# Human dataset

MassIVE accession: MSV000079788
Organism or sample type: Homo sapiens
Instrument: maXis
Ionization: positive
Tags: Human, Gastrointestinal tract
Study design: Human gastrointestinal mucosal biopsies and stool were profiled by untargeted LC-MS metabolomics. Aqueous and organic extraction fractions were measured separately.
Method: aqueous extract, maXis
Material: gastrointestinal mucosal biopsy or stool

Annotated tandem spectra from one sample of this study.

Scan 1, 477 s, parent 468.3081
tall [above 25% of base peak]	184.073 [C5H15NO4P+]
medium [5-25%]	104.107 [C5H14NO+] 468.307 [C22H47NO7P+ precursor] 185.076 125.000 [C2H6O4P+] 285.242 [C17H33O3+ (loss of C5H14NO4P)] 450.297 [C22H45NO6P+ (loss of H2O)]
short [below 5%]	258.111 [C8H21NO6P+] 166.063 451.299
LPC 14:0, C22H46NO7P, [M+H]+; lysophosphatidylcholine by its class-specific fragments.

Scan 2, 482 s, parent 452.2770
tall [above 25% of base peak]	311.258 [C19H35O3+ (loss of C2H8NO4P)]
medium [5-25%]	280.260 219.205 311.300 133.971 314.839 111.118 123.116 [C9H15+] 237.217 336.882
Level 3: LPE 16:1 | C21H42NO7P | [M+H]+.

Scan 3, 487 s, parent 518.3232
tall [above 25% of base peak]	184.073 [C5H15NO4P+]
medium [5-25%]	104.106 [C5H14NO+] 518.322 [C26H49NO7P+ precursor] 185.076 125.001 335.256 [C21H35O3+ (loss of C5H14NO4P)]
short [below 5%]	500.312 [C26H47NO6P+ (loss of H2O)] 105.109 163.015 501.315
Level 3: LPC 18:3 | C26H48NO7P | [M+H]+.

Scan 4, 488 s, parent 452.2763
tall [above 25% of base peak]	311.257 [C19H35O3+ (loss of C2H8NO4P)]
medium [5-25%]	280.262 [C18H34NO+ (loss of C3H9O6P)] 312.261 237.219 155.008 135.117 [C10H15+] 97.099 98.985 [H4O4P+]
short [below 5%]	149.130 121.098
LPE 16:1, C21H42NO7P, [M+H]+; lysophosphatidylethanolamine by its class-specific fragments.

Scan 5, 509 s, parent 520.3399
tall [above 25% of base peak]	184.074
medium [5-25%]	104.107 [C5H14NO+] 520.339 [C26H51NO7P+ precursor] 125.000 [C2H6O4P+] 185.076
short [below 5%]	502.328 337.272 258.109
lysophosphatidylcholine; LPC 18:2; C26H50NO7P; [M+H]+.

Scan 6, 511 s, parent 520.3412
tall [above 25% of base peak]	184.074
medium [5-25%]	104.107 [C5H14NO+] 520.339 [C26H51NO7P+ precursor] 125.000 [C2H6O4P+] 185.076
short [below 5%]	502.328 [C26H49NO6P+ (loss of H2O)] 258.109 337.274
Level 3: LPC 18:2 | C26H50NO7P | [M+H]+.

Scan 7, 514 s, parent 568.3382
tall [above 25% of base peak]	184.073 [C5H15NO4P+]
medium [5-25%]	104.106 [C5H14NO+] 568.339 [C30H51NO7P+ precursor] 185.076 550.327 [C30H49NO6P+ (loss of H2O)] 125.001
short [below 5%]	166.062 258.110 186.078 551.328
LPC 22:6, C30H50NO7P, [M+H]+; lysophosphatidylcholine by its class-specific fragments.

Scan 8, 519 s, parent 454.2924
tall [above 25% of base peak]	313.273 [C19H37O3+ (loss of C2H8NO4P)]
medium [5-25%]	314.276 282.277 [C18H36NO+ (loss of C3H9O6P)]
short [below 5%]	155.011 [C3H8O5P+] 315.277 239.236 283.281
Lipid: LPE 16:0 (C21H44NO7P, [M+H]+).

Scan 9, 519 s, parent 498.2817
tall [above 25% of base peak]	313.272 [C19H37O3+ (loss of C3H8NO6P)] 184.073 [C5H15NO4P+]
medium [5-25%]	314.275 155.010 [C3H8O5P+] 326.268 [C19H36NO3+ (loss of C3H9O6P)] 173.020 [C3H10O6P+] 98.984 [H4O4P+]
short [below 5%]	104.106 [C5H14NO+] 239.235 [C16H31O+] 496.340
[M+H]+ of LPS 16:0, C22H44NO9P.

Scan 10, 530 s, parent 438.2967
tall [above 25% of base peak]	266.283 [C18H36N+ (loss of C3H9O6P)] 284.296 [C18H38NO+ (loss of C3H7O5P)]
medium [5-25%]	267.288 438.297 [C21H45NO6P+ precursor] 285.297 364.260 [C18H39NO4P+ (loss of C3H6O2)] 155.010 [C3H8O5P+] 420.286 [C21H43NO5P+ (loss of H2O)]
short [below 5%]	268.295 142.023
Tentative: LPE O-16:1 (C21H44NO6P, [M+H]+). Belongs to ether lysophosphatidylethanolamine.

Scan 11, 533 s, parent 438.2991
tall [above 25% of base peak]	266.285 [C18H36N+ (loss of C3H9O6P)]
medium [5-25%]	284.294 [C18H38NO+ (loss of C3H7O5P)] 267.287 438.297 [C21H45NO6P+ precursor] 155.010 [C3H8O5P+] 420.287 [C21H43NO5P+ (loss of H2O)] 364.260 [C18H39NO4P+ (loss of C3H6O2)]
short [below 5%]	285.297
[M+H]+ of LPE O-16:1, C21H44NO6P; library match, given at the level the spectrum supports. Belongs to ether lysophosphatidylethanolamine.

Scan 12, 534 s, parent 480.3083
tall [above 25% of base peak]	339.289 [C21H39O3+ (loss of C2H8NO4P)]
medium [5-25%]	308.294 [C20H38NO+ (loss of C3H9O6P)] 340.292 184.072 [C5H15NO4P+] 155.010 [C3H8O5P+] 309.298
short [below 5%]	265.251 [C18H33O+] 341.294 121.101 216.062
Composition C23H47NO7P+; not identified further. Likely class: Glycerophospholipids.

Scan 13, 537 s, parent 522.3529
tall [above 25% of base peak]	184.073 [C5H15NO4P+]
medium [5-25%]	104.106 [C5H14NO+] 522.351 [C26H53NO7P+ precursor] 124.999 [C2H6O4P+] 185.075
short [below 5%]	339.286 [C21H39O3+ (loss of C5H14NO4P)] 504.339 258.107
lysophosphatidylcholine; LPC 18:1; C26H52NO7P; [M+H]+.

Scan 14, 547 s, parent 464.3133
tall [above 25% of base peak]	292.299 [C20H38N+ (loss of C3H9O6P)] 310.310 [C20H40NO+ (loss of C3H7O5P)]
medium [5-25%]	293.302 464.311 [C23H47NO6P+ precursor] 390.276 [C20H41NO4P+ (loss of C3H6O2)] 155.009 [C3H8O5P+] 311.312 446.302 [C23H45NO5P+ (loss of H2O)]
short [below 5%]	142.025 98.983
Lipid LPE O-18:2 (C23H46NO6P, [M+H]+), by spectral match. Class: ether lysophosphatidylethanolamine.

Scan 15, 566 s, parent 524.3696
tall [above 25% of base peak]	184.073 [C5H15NO4P+] 341.304 [C21H41O3+ (loss of C5H14NO4P)]
medium [5-25%]	524.369 [C26H55NO7P+ precursor] 104.107 [C5H14NO+] 185.075 342.307 155.010 [C3H8O5P+]
short [below 5%]	506.358 [C26H53NO6P+ (loss of H2O)] 124.999 [C2H6O4P+] 173.020 [C3H10O6P+]
Level 3: LPC 18:0 | C26H54NO7P | [M+H]+.

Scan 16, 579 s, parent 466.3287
tall [above 25% of base peak]	294.315 [C20H40N+ (loss of C3H9O6P)] 295.318 312.325 [C20H42NO+ (loss of C3H7O5P)]
medium [5-25%]	466.326 [C23H49NO6P+ precursor] 155.011 [C3H8O5P+] 313.327 448.316 [C23H47NO5P+ (loss of H2O)] 392.291 [C20H43NO4P+ (loss of C3H6O2)] 296.319
short [below 5%]	98.985
C23H49NO6P+; most likely C23H48NO6P as [M+H]+. No structure assigned. Likely class: Glycerophospholipids.
Ranked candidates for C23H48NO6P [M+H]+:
9% CCCCCCCCC=CCCCCCCCCNCCOP(=O)(O)OCC(O)CO (in silico)
91% something else

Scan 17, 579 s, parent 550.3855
tall [above 25% of base peak]	184.073 [C5H15NO4P+]
medium [5-25%]	550.385 [C28H57NO7P+ precursor] 104.107 [C5H14NO+] 124.998 [C2H6O4P+] 185.075 367.318 [C23H43O3+ (loss of C5H14NO4P)] 532.376 [C28H55NO6P+ (loss of H2O)]
short [below 5%]	258.112 186.077 184.115
LPC 20:1, C28H56NO7P, [M+H]+; lysophosphatidylcholine by its class-specific fragments.

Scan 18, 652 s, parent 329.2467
tall [above 25% of base peak]	131.085 [C10H11+ (loss of C12H22O2)] 208.881 145.100 [C11H13+ (loss of C11H20O2)] 190.871 119.085 [C9H11+] 161.130 329.246 [C22H33O2+ precursor] 107.084 133.101 [C10H13+ (loss of C12H20O2)] 159.115 [C12H15+ (loss of C10H18O2)]
Composition C22H33O2+; not identified further.

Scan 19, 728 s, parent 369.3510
tall [above 25% of base peak]	119.085 [C9H11+] 147.117 [C11H15+] 161.132 [C12H17+] 109.101 [C8H13+] 175.149 [C13H19+ (loss of C14H26)] 135.117 [C10H15+] 369.347 [C27H45+ precursor] 149.132 [C11H17+] 95.085 [C7H11+] 105.070 [C8H9+]
Composition C27H45+; not identified further. Likely class: Steroids and steroid derivatives.

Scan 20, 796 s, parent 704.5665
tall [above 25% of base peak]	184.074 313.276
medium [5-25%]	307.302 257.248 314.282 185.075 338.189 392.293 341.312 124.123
Unassigned.

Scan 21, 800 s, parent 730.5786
tall [above 25% of base peak]	339.291 [C24H37N+•] 184.073 [C5H15NO4P+]
medium [5-25%]	392.294 [C27H38NO+] 340.297 294.316 [C20H40N+] 307.302 393.299 341.291 308.301 589.563 [C36H78O3P+ (loss of C5H3NO4)]
Composition C41H81NO7P+; not identified further. Likely class: Glycerophospholipids.
